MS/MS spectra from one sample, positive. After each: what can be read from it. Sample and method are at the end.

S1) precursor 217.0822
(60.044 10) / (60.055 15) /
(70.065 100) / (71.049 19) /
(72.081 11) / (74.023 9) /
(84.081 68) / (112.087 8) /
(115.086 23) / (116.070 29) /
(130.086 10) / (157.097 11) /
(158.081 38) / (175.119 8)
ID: Tentative composition C8H13N2O5+. It comes off at 0.9 min.
Assigned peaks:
158.081 = C7H12NO3+ (CHNO2 lost)
130.086 = C6H12NO2+ (C2HNO3 lost)
116.070 = C5H10NO2+
115.086 = C5H11N2O+
84.081 = C5H10N+
74.023 = C2H4NO2+
72.081 = C4H10N+
71.049 = C4H7O+
70.065 = C4H8N+
60.044 = C2H6NO+

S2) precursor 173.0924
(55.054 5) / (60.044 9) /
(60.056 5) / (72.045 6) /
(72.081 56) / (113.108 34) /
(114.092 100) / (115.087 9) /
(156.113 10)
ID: Tentative composition C7H13N2O3+. It comes off at 0.9 min.
Assigned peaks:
115.087 = C5H11N2O+ (C2H2O2 lost)
114.092 = C6H12NO+ (CHNO2 lost)
72.081 = C4H10N+
72.045 = C3H6NO+
60.044 = C2H6NO+
55.054 = C4H7+

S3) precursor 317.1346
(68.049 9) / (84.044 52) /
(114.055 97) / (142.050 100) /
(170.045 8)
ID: Likely formula C13H20N2O7 ([M+H]+, ion C13H21N2O7+). It comes off at 0.9 min.
Assigned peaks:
170.045 = C7H8NO4+
142.050 = C6H8NO3+
114.055 = C5H8NO2+
84.044 = C4H6NO+
68.049 = C4H6N+

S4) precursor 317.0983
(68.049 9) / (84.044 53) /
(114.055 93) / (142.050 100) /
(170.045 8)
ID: Likely formula C12H16N2O8 ([M+H]+, ion C12H17N2O8+). It comes off at 0.9 min.
Assigned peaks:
170.045 = C7H8NO4+
142.050 = C6H8NO3+
114.055 = C5H8NO2+
84.044 = C4H6NO+
68.049 = C4H6N+
Structure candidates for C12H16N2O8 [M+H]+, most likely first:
O=C(O)CCC(NC(=O)CN1C(=O)CCC1C(=O)O)C(=O)O (in silico): 0.16
O=C(O)CCC(NC(=O)C1CCC(=O)N1CC(=O)O)C(=O)O (in silico): 0.04
not listed: 0.80

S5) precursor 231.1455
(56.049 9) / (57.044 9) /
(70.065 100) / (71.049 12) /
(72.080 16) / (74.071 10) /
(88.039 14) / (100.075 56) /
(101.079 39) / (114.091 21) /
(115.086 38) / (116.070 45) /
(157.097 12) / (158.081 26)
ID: Likely formula C9H18N4O3 ([M+H]+, ion C9H19N4O3+). It comes off at 0.9 min.
Assigned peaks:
158.081 = C7H12NO3+ (C2H7N3 lost)
157.097 = C7H13N2O2+ (C2H6N2O lost)
116.070 = C5H10NO2+
115.086 = C5H11N2O+
114.091 = C6H12NO+
100.075 = C5H10NO+
88.039 = C3H6NO2+
72.080 = C4H10N+
71.049 = C4H7O+
70.065 = C4H8N+
57.044 = C2H5N2+
56.049 = C3H6N+

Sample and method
Organism or sample type: Amycolatopsis japonicum
Instrument: Orbitrap ID-X
Preparation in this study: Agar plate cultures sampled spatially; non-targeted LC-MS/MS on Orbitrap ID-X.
Genotype: EDDS gene deletion mutant
Setting: agar plate
Data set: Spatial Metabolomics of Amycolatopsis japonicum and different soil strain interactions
